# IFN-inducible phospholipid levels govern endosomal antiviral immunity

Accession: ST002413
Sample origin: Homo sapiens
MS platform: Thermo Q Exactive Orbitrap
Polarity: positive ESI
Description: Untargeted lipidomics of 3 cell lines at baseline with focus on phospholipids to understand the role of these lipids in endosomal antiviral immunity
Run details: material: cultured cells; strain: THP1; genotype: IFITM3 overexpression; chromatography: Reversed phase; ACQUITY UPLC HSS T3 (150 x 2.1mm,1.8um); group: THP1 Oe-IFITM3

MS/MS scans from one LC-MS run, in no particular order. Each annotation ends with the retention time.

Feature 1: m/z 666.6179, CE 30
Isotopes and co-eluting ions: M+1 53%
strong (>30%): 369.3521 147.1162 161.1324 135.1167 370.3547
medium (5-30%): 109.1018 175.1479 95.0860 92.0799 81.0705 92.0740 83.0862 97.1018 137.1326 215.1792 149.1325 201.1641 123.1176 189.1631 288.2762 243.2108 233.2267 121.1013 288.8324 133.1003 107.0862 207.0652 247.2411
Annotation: Lipid: CE 18:2 (C45H76O2, [M+NH4]+). Eluted at 12.32 min.
Annotated peaks: 81.0705 = C6H9+ | 83.0862 = C6H11+ | 95.0860 = C7H11+ | 97.1018 = C7H13+ | 107.0862 = C8H11+ | 109.1018 = C8H13+ | 121.1013 = C9H13+ | 123.1176 = C9H15+ | 135.1167 = C10H15+ | 137.1326 = C10H17+ | 149.1325 = C11H17+ | 161.1324 = C12H17+ | 175.1479 = C13H19+ | 201.1641 = C15H21+ | 233.2267 = C17H29+ | 243.2108 = C18H27+ | 369.3521 = C27H45+

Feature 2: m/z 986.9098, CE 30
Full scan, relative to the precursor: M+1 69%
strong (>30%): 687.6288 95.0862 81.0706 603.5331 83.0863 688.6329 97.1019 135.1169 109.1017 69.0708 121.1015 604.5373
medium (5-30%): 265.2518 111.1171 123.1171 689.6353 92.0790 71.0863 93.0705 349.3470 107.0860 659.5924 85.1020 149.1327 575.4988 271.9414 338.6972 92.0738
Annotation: [M+NH4]+ of TG 60:3, C63H116O6 (rule-based lipid annotation). Eluted at 12.23 min.
Annotated peaks: 69.0708 = C5H9+ | 71.0863 = C5H11+ | 81.0706 = C6H9+ | 83.0863 = C6H11+ | 85.1020 = C6H13+ | 93.0705 = C7H9+ | 95.0862 = C7H11+ | 97.1019 = C7H13+ | 107.0860 = C8H11+ | 109.1017 = C8H13+ | 111.1171 = C8H15+ | 121.1015 = C9H13+ | 123.1171 = C9H15+ | 135.1169 = C10H15+ | 149.1327 = C11H17+ | 349.3470 = C24H45O+ | 687.6288 = C45H83O4+

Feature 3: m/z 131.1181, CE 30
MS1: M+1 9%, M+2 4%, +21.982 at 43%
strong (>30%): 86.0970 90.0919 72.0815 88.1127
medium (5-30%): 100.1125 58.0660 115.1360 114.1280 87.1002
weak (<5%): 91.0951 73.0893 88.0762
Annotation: The ion is C6H15N2O+. Likely class: Organonitrogen compounds. Eluted at 14.32 min.
Annotated peaks: 58.0660 = C3H8N+ loss of C3H7NO | 72.0815 = C4H10N+ loss of C2H5NO | 86.0970 = C5H12N+ loss of CH3NO | 88.1127 = C5H14N+ loss of HNCO | 90.0919 = C4H12NO+ loss of C2H3N

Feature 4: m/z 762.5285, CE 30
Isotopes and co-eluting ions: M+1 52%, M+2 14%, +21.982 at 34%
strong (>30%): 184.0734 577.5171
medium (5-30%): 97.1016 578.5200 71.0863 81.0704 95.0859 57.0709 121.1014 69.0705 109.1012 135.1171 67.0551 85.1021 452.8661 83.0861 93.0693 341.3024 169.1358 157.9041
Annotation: Level 3: PS 34:1 | C40H76NO10P | [M+H]+. Eluted at 13.53 min.
Annotated peaks: 57.0709 = C4H9+ | 67.0551 = C5H7+ | 69.0705 = C5H9+ | 71.0863 = C5H11+ | 81.0704 = C6H9+ | 83.0861 = C6H11+ | 85.1021 = C6H13+ | 93.0693 = C7H9+ | 95.0859 = C7H11+ | 97.1016 = C7H13+ | 109.1012 = C8H13+ | 121.1014 = C9H13+ | 135.1171 = C10H15+

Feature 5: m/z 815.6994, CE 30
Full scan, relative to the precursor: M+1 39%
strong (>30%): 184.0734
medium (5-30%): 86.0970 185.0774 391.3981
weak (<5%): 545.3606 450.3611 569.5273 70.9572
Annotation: Lipid: SM 42:1;O2 (C47H95N2O6P, [M+H]+). Eluted at 12.82 min.
Annotated peaks: 86.0970 = C5H12N+ | 184.0734 = C5H15NO4P+

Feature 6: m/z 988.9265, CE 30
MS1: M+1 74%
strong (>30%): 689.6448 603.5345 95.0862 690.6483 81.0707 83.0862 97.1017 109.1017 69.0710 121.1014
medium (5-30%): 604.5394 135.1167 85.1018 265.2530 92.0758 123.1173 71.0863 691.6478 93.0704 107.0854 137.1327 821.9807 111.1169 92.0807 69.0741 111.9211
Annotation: Lipid: TG 60:2 (C63H118O6, [M+NH4]+). Eluted at 12.43 min.
Annotated peaks: 69.0710 = C5H9+ | 71.0863 = C5H11+ | 81.0707 = C6H9+ | 83.0862 = C6H11+ | 85.1018 = C6H13+ | 93.0704 = C7H9+ | 95.0862 = C7H11+ | 97.1017 = C7H13+ | 107.0854 = C8H11+ | 109.1017 = C8H13+ | 111.1169 = C8H15+ | 121.1014 = C9H13+ | 123.1173 = C9H15+ | 135.1167 = C10H15+ | 137.1327 = C10H17+ | 265.2530 = C18H33O+ | 603.5345 = C39H71O4+ | 689.6448 = C45H85O4+

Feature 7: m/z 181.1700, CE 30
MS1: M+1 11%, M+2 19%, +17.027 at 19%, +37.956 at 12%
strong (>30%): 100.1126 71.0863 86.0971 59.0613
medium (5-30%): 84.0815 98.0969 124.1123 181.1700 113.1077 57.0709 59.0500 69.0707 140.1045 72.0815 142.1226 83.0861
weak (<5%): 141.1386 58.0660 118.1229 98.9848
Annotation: The ion is C11H21N2+. Eluted at 12.79 min.
Annotated peaks: 57.0709 = C4H9+ | 58.0660 = C3H8N+ | 59.0613 = C2H7N2+ | 69.0707 = C5H9+ | 71.0863 = C5H11+ | 72.0815 = C4H10N+ | 83.0861 = C6H11+ loss of C5H10N2 | 84.0815 = C5H10N+ loss of C6H11N | 86.0971 = C5H12N+ loss of C6H9N | 98.0969 = C6H12N+ loss of C5H9N | 100.1126 = C6H14N+ loss of C5H7N | 113.1077 = C6H13N2+ loss of C5H8 | 124.1123 = C8H14N+ loss of C3H7N | 141.1386 = C8H17N2+ loss of C3H4 | 181.1700 = C11H21N2+ (precursor)

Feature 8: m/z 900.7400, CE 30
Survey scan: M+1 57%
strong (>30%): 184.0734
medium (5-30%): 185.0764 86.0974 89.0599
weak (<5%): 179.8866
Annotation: Lipid: PC 44:1 (C52H102NO8P, [M+H]+). Eluted at 12.30 min.
Annotated peaks: 86.0974 = C5H12N+ | 184.0734 = C5H15NO4P+

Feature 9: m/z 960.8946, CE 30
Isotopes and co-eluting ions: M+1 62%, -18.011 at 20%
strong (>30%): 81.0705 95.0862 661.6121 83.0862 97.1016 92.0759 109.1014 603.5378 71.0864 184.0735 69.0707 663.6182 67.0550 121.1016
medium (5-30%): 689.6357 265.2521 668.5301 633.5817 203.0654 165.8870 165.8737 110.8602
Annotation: The ion is best explained as C61H118NO6+. Eluted at 12.32 min.
Annotated peaks: 67.0550 = C5H7+ | 69.0707 = C5H9+ | 71.0864 = C5H11+ | 81.0705 = C6H9+ | 83.0862 = C6H11+ | 95.0862 = C7H11+ | 97.1016 = C7H13+ | 109.1014 = C8H13+ | 121.1016 = C9H13+ | 184.0735 = C9H12O4+• | 603.5378 = C39H71O4+ | 633.5817 = C41H77O4+ | 689.6357 = C44H83NO4+•

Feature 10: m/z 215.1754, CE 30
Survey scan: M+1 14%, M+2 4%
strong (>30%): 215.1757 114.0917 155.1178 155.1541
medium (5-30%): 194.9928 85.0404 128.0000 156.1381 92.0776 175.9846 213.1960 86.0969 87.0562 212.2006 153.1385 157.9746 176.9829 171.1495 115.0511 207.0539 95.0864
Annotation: Ion C11H23N2O2+, likely [M+H]+ of C11H22N2O2; structure open. Eluted at 12.17 min.
Annotated peaks: 85.0404 = C3H5N2O+ | 86.0969 = C5H12N+ | 87.0562 = C3H7N2O+ | 95.0864 = C7H11+ | 114.0917 = C6H12NO+ | 115.0511 = C4H7N2O2+ | 153.1385 = C9H17N2+ loss of C2H6O2 | 155.1178 = C8H15N2O+ loss of C3H8O | 155.1541 = C9H19N2+ loss of C2H4O2 | 156.1381 = C9H18NO+ loss of C2H5NO | 171.1495 = C9H19N2O+ loss of C2H4O | 215.1757 = C11H23N2O2+ (precursor)
Possible structures for C11H22N2O2 [M+H]+ (probability): CC(=O)CC(C)NCCCCNC(C)=O (11%) | N-(4-acetamidobutyl)pentanamide, CCCCC(=O)NCCCCNC(C)=O (in silico) (6%) | none of these (83%)

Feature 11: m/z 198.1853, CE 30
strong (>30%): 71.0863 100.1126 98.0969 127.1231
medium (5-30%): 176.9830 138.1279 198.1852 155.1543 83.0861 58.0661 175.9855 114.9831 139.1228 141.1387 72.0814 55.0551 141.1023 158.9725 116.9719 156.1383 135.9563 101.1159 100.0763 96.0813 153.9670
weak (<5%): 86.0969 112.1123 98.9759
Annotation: Ion C12H24NO+, likely [M+H]+ of C12H23NO; structure open. Eluted at 12.76 min.
Annotated peaks: 55.0551 = C4H7+ | 58.0661 = C3H8N+ | 71.0863 = C5H11+ | 72.0814 = C4H10N+ | 83.0861 = C6H11+ | 86.0969 = C5H12N+ | 96.0813 = C6H10N+ | 98.0969 = C6H12N+ | 100.0763 = C5H10NO+ loss of C7H14 | 100.1126 = C6H14N+ loss of C6H10O | 112.1123 = C7H14N+ loss of C5H10O | 138.1279 = C9H16N+ loss of C3H8O | 156.1383 = C9H18NO+ loss of C3H6 | 198.1852 = C12H24NO+ (precursor)

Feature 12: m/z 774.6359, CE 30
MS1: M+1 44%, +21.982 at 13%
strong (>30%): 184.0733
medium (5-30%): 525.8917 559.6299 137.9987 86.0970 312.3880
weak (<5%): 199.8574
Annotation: Level 3: PC O-36:1 | C44H88NO7P | [M+H]+. Eluted at 12.33 min.
Annotated peaks: 86.0970 = C5H12N+ | 184.0733 = C5H15NO4P+

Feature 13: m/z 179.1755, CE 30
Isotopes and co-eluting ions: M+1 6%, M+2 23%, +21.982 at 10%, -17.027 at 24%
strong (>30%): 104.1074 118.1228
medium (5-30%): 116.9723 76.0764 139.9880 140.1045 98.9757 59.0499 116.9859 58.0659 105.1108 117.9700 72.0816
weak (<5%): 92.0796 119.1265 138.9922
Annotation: The ion is C8H23N2O2+. This ion alone may not settle the call. Eluted at 13.52 min.
Annotated peaks: 58.0659 = C3H8N+ | 59.0499 = C3H7O+ | 72.0816 = C4H10N+ | 76.0764 = C3H10NO+ | 104.1074 = C5H14NO+ loss of C3H9NO | 118.1228 = C6H16NO+ loss of C2H7NO

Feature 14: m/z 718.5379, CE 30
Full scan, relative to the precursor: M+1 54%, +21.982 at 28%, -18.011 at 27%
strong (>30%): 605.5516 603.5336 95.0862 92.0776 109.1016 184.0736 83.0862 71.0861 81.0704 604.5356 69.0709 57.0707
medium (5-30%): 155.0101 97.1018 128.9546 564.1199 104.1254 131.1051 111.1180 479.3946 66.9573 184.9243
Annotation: phosphatidylcholine; PC 31:1; C39H76NO8P; [M+H]+. Eluted at 13.55 min.
Annotated peaks: 57.0707 = C4H9+ | 69.0709 = C5H9+ | 71.0861 = C5H11+ | 81.0704 = C6H9+ | 83.0862 = C6H11+ | 95.0862 = C7H11+ | 97.1018 = C7H13+ | 109.1016 = C8H13+ | 111.1180 = C8H15+ | 155.0101 = C3H8O5P+ | 184.0736 = C5H15NO4P+

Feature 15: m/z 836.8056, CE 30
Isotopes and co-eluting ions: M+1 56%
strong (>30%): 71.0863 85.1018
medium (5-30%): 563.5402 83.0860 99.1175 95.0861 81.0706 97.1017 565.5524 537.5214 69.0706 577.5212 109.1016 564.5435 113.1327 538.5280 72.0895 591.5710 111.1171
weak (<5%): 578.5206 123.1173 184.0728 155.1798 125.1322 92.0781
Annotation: Ion C53H106NO5+, likely [M+NH4]+ of C53H102O5; structure open. Likely class: Glycerolipids. Eluted at 12.17 min.
Annotated peaks: 69.0706 = C5H9+ | 71.0863 = C5H11+ | 81.0706 = C6H9+ | 83.0860 = C6H11+ | 85.1018 = C6H13+ | 95.0861 = C7H11+ | 97.1017 = C7H13+ | 99.1175 = C7H15+ | 109.1016 = C8H13+ | 111.1171 = C8H15+ | 113.1327 = C8H17+ | 123.1173 = C9H15+ | 563.5402 = C37H71O3+ | 591.5710 = C39H75O3+

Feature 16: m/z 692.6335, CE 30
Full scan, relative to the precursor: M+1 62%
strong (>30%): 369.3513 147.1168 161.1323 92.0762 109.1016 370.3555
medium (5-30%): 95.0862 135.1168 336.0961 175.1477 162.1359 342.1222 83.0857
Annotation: Level 3: CE 20:3 | C47H78O2 | [M+NH4]+. Eluted at 12.29 min.
Annotated peaks: 83.0857 = C6H11+ | 95.0862 = C7H11+ | 109.1016 = C8H13+ | 135.1168 = C10H15+ | 147.1168 = C11H15+ | 161.1323 = C12H17+

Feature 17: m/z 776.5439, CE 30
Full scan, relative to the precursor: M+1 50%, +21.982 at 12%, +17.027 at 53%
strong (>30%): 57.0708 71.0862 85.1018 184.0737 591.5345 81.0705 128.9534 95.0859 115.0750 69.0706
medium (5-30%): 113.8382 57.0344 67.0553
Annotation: Fragments are those of a phosphatidylserine. Mass fits PS 35:1, C41H78NO10P, as [M+H]+. Eluted at 13.61 min.
Annotated peaks: 57.0344 = C3H5O+ | 57.0708 = C4H9+ | 67.0553 = C5H7+ | 69.0706 = C5H9+ | 71.0862 = C5H11+ | 81.0705 = C6H9+ | 85.1018 = C6H13+ | 95.0859 = C7H11+ | 115.0750 = C6H11O2+ | 591.5345 = C38H71O4+
